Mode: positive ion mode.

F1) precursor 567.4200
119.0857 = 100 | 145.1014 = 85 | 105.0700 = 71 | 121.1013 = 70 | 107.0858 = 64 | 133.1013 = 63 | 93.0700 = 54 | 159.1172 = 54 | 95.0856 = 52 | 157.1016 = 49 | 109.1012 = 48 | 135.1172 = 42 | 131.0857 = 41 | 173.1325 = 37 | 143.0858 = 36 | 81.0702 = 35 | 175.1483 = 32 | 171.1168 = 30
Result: Ion formula C40H55O2+; adduct and structure open. Likely class: Prenol lipids. tR 7.2 min.
Fragment ions: 81.0702 C6H9+ | 93.0700 C7H9+ | 95.0856 C7H11+ | 105.0700 C8H9+ | 107.0858 C8H11+ | 109.1012 C8H13+ | 119.0857 C9H11+ | 121.1013 C9H13+ | 131.0857 C10H11+ | 133.1013 C10H13+ | 135.1172 C10H15+ | 143.0858 C11H11+ | 145.1014 C11H13+ | 157.1016 C12H13+ | 159.1172 C12H15+ | 171.1168 C13H15+ | 173.1325 C13H17+ | 175.1483 C13H19+

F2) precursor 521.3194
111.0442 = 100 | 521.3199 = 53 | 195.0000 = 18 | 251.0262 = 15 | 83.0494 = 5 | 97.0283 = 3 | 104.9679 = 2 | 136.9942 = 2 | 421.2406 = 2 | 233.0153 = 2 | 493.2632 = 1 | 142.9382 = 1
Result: Unassigned. tR 7.4 min.

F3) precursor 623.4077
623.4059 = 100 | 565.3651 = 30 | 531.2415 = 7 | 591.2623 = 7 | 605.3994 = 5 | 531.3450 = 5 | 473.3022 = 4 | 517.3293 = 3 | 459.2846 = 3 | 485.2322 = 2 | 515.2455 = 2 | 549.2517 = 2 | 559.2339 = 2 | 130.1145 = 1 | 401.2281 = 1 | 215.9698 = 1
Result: Ion C40H56NaO4+, likely [M+Na]+ of C40H56O4; structure open. tR 7.5 min.
Fragment ions: 473.3022 C30H42NaO3+ | 565.3651 C37H50NaO3+ loss of C3H6O | 605.3994 C40H54NaO3+ loss of H2O | 623.4059 C40H56NaO4+ precursor
Ranked candidates for C40H56O4 [M+Na]+: CC(=O)CC(O)CC(C)=C(C)CC(=O)C(C)=CC=CC(C)=CC=CC=C(C)C=CC=C(C)C=CC1=C(C)CC(O)CC1(C)C (in silico) (14%) | other (86%)

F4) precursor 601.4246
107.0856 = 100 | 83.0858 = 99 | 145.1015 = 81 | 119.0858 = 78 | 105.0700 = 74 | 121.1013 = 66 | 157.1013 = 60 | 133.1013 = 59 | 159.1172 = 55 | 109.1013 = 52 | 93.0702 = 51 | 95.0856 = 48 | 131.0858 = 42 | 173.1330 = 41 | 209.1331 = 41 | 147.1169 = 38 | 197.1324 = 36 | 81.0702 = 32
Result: Ion formula C40H57O4+; adduct and structure open. tR 7.5 min.
Fragment ions: 81.0702 C6H9+ | 83.0858 C6H11+ | 93.0702 C7H9+ | 95.0856 C7H11+ | 105.0700 C8H9+ | 107.0856 C8H11+ | 109.1013 C8H13+ | 119.0858 C9H11+ | 121.1013 C9H13+ | 131.0858 C10H11+ | 133.1013 C10H13+ | 145.1015 C11H13+ | 147.1169 C11H15+ | 157.1013 C12H13+ | 159.1172 C12H15+ | 173.1330 C13H17+ | 197.1324 C15H17+ | 209.1331 C16H17+

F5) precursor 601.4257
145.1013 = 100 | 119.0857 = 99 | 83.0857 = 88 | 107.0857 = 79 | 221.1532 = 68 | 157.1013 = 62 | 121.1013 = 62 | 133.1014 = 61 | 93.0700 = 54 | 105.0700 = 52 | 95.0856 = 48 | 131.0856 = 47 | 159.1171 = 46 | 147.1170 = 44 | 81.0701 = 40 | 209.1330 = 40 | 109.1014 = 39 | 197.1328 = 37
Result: Ion formula C40H57O4+; adduct and structure open. tR 7.6 min.
Fragment ions: 81.0701 C6H9+ | 83.0857 C6H11+ | 93.0700 C7H9+ | 95.0856 C7H11+ | 105.0700 C8H9+ | 107.0857 C8H11+ | 109.1014 C8H13+ | 119.0857 C9H11+ | 121.1013 C9H13+ | 131.0856 C10H11+ | 133.1014 C10H13+ | 145.1013 C11H13+ | 147.1170 C11H15+ | 157.1013 C12H13+ | 159.1171 C12H15+ | 197.1328 C15H17+ | 209.1330 C16H17+ | 221.1532 C14H21O2+

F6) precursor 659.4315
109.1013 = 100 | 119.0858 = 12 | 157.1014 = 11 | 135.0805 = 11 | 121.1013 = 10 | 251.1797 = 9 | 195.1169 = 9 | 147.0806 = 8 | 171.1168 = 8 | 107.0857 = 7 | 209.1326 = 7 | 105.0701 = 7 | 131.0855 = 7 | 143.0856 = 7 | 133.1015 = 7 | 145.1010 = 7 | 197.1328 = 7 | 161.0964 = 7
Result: Neutral formula C42H58O6 ([M+H]+); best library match Fucoxanthin, SMILES CC(=O)OC1CC(C)(C)C(=C=CC(C)=CC=CC(C)=CC=CC=C(C)C=CC=C(C)C(=O)CC23OC2(C)CC(O)CC3(C)C)C(C)(O)C1. Stereochemistry is not determined. tR 7.7 min.
Fragment ions: 105.0701 C8H9+ | 107.0857 C8H11+ | 109.1013 C8H13+ | 119.0858 C9H11+ | 121.1013 C9H13+ | 131.0855 C10H11+ | 133.1015 C10H13+ | 135.0805 C9H11O+ | 143.0856 C11H11+ | 145.1010 C11H13+ | 147.0806 C10H11O+ | 157.1014 C12H13+ | 161.0964 C11H13O+ | 171.1168 C13H15+ | 195.1169 C15H15+ | 197.1328 C15H17+ | 209.1326 C16H17+ | 251.1797 C19H23+

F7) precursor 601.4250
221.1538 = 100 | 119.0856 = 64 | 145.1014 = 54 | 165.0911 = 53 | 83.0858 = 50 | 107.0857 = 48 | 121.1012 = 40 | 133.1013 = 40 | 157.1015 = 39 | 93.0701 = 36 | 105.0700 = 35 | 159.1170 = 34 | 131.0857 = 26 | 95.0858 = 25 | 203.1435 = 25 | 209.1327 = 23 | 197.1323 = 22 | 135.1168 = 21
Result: Ion formula C40H57O4+; adduct and structure open. tR 7.7 min.
Fragment ions: 83.0858 C6H11+ | 93.0701 C7H9+ | 95.0858 C7H11+ | 105.0700 C8H9+ | 107.0857 C8H11+ | 119.0856 C9H11+ | 121.1012 C9H13+ | 131.0857 C10H11+ | 133.1013 C10H13+ | 135.1168 C10H15+ | 145.1014 C11H13+ | 157.1015 C12H13+ | 159.1170 C12H15+ | 165.0911 C10H13O2+ | 197.1323 C15H17+ | 203.1435 C14H19O+ | 209.1327 C16H17+ | 221.1538 C14H21O2+

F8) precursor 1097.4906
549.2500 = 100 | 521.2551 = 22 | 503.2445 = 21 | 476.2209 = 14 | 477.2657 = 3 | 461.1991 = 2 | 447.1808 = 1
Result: Unassigned. tR 7.7 min.

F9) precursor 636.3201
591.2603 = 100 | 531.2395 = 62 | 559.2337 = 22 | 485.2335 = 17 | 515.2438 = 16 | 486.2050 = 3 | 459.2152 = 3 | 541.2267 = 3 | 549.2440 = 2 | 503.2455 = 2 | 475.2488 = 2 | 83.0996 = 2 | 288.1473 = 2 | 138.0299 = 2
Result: Unassigned. tR 7.7 min.

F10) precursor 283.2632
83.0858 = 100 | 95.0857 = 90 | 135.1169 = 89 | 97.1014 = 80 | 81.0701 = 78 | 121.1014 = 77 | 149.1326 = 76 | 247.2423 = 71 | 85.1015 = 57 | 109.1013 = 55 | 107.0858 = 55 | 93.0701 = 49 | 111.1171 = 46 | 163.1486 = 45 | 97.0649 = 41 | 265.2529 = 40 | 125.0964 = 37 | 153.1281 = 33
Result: Ion formula C18H35O2+; adduct and structure open. tR 7.8 min.
Fragment ions: 81.0701 C6H9+ | 83.0858 C6H11+ | 85.1015 C6H13+ | 93.0701 C7H9+ | 95.0857 C7H11+ | 97.0649 C6H9O+ | 97.1014 C7H13+ | 107.0858 C8H11+ | 109.1013 C8H13+ | 111.1171 C8H15+ | 121.1014 C9H13+ | 125.0964 C8H13O+ | 135.1169 C10H15+ | 149.1326 C11H17+ | 153.1281 C10H17O+ | 247.2423 C18H31+ loss of 2 H2O | 265.2529 C18H33O+ loss of H2O

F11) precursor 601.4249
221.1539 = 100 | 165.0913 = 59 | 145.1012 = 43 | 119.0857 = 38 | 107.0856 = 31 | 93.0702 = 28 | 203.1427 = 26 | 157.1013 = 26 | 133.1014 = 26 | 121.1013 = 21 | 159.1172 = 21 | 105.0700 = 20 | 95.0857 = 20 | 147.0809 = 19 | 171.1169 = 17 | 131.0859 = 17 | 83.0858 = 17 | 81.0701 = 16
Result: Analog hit: Antheraxanthin | CC(C=CC=C(C)C=CC1=C(C)CC(O)CC1(C)C)=CC=CC=C(C)C=CC=C(C)C=CC12OC1(C)CC(O)CC2(C)C | [M+H]+ | delta +15.9949 | +O. (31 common, 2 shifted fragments) Formula C40H56O4, [M+H]+. Treat the relationship as a lead only. tR 7.9 min.
Fragment ions: 93.0702 C7H9+ | 95.0857 C7H11+ | 105.0700 C8H9+ | 107.0856 C8H11+ | 119.0857 C9H11+ | 121.1013 C9H13+ | 131.0859 C10H11+ | 133.1014 C10H13+ | 145.1012 C11H13+ | 147.0809 C10H11O+ | 157.1013 C12H13+ | 159.1172 C12H15+ | 165.0913 C10H13O2+ | 171.1169 C13H15+ | 203.1427 C14H19O+ | 221.1539 C14H21O2+

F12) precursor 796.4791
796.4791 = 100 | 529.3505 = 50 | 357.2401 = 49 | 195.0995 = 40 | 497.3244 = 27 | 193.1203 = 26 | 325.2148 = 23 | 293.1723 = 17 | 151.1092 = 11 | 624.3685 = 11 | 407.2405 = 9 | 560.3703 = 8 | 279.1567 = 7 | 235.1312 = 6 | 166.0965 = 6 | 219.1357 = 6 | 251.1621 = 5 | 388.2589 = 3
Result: No annotation. tR 8.0 min.

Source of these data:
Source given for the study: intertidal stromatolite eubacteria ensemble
MS platform: Q Exactive
Preparation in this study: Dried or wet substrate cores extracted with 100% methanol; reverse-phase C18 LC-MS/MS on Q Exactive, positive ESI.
Time: day 2
Material: stromatolite substrate core
Method: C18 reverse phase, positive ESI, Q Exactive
Setting: Middle of pool
Extract: methanol (100%)
Core depth: bottom
Data set: South African (Nov 2018) and San Diego (Jan 2019) stromatolites tissue/substrate only ESI+
